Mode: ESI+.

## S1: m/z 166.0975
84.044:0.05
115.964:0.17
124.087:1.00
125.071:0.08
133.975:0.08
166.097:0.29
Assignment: Likely formula C8H11N3O ([M+H]+, ion C8H12N3O+). RT 8.3 min.
Fragment ions: 166.097 precursor | 125.071 C6H9N2O+ (C2H3N lost) | 124.087 C6H10N3+ (C2H2O lost) | 84.044 C4H6NO+ (C4H6N2 lost)
Possible structures for C8H11N3O [M+H]+ (probability): CC(=O)Nc1ccc(C)c(N)n1 (in silico) (9%) | CC(=O)Nc1cc(C)cc(N)n1 (in silico) (4%) | CC(=O)Nc1nc(N)ccc1C (in silico) (4%) | not listed (83%)

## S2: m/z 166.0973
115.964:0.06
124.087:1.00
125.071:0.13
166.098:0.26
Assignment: Likely formula C8H11N3O ([M+H]+, ion C8H12N3O+). RT 8.7 min.
Fragment ions: 166.098 precursor | 125.071 C6H9N2O+ (C2H3N lost) | 124.087 C6H10N3+ (C2H2O lost)
Possible structures for C8H11N3O [M+H]+ (probability): CC(=O)Nc1cc(C)cc(N)n1 (in silico) (6%) | CC(=O)Nc1ccc(C)c(N)n1 (in silico) (3%) | CC(=O)Nc1nc(N)ccc1C (in silico) (3%) | not listed (88%)

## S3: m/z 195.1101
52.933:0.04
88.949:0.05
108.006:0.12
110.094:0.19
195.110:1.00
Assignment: Likely formula C8H16N2O2 ([M+Na]+, ion C8H16N2NaO2+). RT 11.7 min.
Fragment ions: 195.110 precursor | 110.094 C5H13NNa+ (C3H3NO2 lost) | 108.006 C3H3NNaO2+ (C5H13N lost)

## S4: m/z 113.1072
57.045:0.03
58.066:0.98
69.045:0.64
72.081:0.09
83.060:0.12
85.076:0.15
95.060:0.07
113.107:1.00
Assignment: Likely formula C6H12N2 ([M+H]+, ion C6H13N2+). Class: Organonitrogen compounds. RT 11.7 min.
Fragment ions: 113.107 precursor | 85.076 C4H9N2+ (C2H4 lost) | 83.060 C4H7N2+ (C2H6 lost) | 72.081 C4H10N+ (C2H3N lost) | 69.045 C3H5N2+ (C3H8 lost) | 58.066 C3H8N+ (C3H5N lost)
Possible structures for C6H13N2 [M]+ (probability): cyanomethyl-ethyl-dimethylazanium, CC[N+](C)(C)CC#N (15%) | not listed (85%)

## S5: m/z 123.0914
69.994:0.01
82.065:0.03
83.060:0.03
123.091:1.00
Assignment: The ion is C7H11N2+. RT 11.7 min.
Fragment ions: 123.091 precursor | 83.060 C4H7N2+ (C3H4 lost) | 82.065 C5H8N+ (C2H3N lost)

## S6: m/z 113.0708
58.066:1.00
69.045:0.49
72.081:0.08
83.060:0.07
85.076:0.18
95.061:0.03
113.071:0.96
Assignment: The ion is C5H9N2O+. RT 11.8 min.
Fragment ions: 113.071 precursor | 85.076 C4H9N2+ (CO lost) | 83.060 C4H7N2+ (CH2O lost) | 69.045 C3H5N2+ (C2H4O lost) | 58.066 C3H8N+ (C2HNO lost)

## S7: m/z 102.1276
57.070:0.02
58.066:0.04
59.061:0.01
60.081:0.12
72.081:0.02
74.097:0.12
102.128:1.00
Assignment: The ion is C6H16N+. Class: Organonitrogen compounds. RT 11.8 min.
Fragment ions: 102.128 precursor | 74.097 C4H12N+ (C2H4 lost) | 72.081 C4H10N+ (C2H6 lost) | 60.081 C3H10N+ (C3H6 lost) | 58.066 C3H8N+ (C3H8 lost) | 57.070 C4H9+ (C2H7N lost)

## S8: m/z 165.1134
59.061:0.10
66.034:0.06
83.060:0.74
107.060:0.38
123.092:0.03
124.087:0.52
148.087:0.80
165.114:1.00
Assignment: The ion is C8H13N4+. RT 11.8 min.
Fragment ions: 165.114 precursor | 148.087 C8H10N3+ (NH3 lost) | 124.087 C6H10N3+ (C2H3N lost) | 107.060 C6H7N2+ (C2H6N2 lost) | 83.060 C4H7N2+ (C4H6N2 lost) | 66.034 C4H4N+ (C4H9N3 lost) | 59.061 C2H7N2+ (C6H6N2 lost)

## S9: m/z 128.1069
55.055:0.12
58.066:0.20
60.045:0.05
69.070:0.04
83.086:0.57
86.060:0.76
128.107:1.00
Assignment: The ion is C7H14NO+. RT 11.8 min.
Fragment ions: 128.107 precursor | 86.060 C4H8NO+ (C3H6 lost) | 83.086 C6H11+ (CH3NO lost) | 69.070 C5H9+ (C2H5NO lost) | 60.045 C2H6NO+ (C5H8 lost) | 58.066 C3H8N+ (C4H6O lost) | 55.055 C4H7+ (C3H7NO lost)

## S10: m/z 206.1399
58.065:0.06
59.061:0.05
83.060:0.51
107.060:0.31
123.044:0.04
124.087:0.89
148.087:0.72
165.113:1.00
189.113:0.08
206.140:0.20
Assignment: The ion is C10H16N5+. RT 11.8 min.
Fragment ions: 206.140 precursor | 189.113 C10H13N4+ (NH3 lost) | 165.113 C8H13N4+ (C2H3N lost) | 148.087 C8H10N3+ (C2H6N2 lost) | 124.087 C6H10N3+ (C4H6N2 lost) | 107.060 C6H7N2+ (C4H9N3 lost) | 83.060 C4H7N2+ (C6H9N3 lost) | 59.061 C2H7N2+ (C8H9N3 lost) | 58.065 C3H8N+ (C7H8N4 lost)

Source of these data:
Acquired on: Q Exactive
Method: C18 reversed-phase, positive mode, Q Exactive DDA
Run type: blank
Title: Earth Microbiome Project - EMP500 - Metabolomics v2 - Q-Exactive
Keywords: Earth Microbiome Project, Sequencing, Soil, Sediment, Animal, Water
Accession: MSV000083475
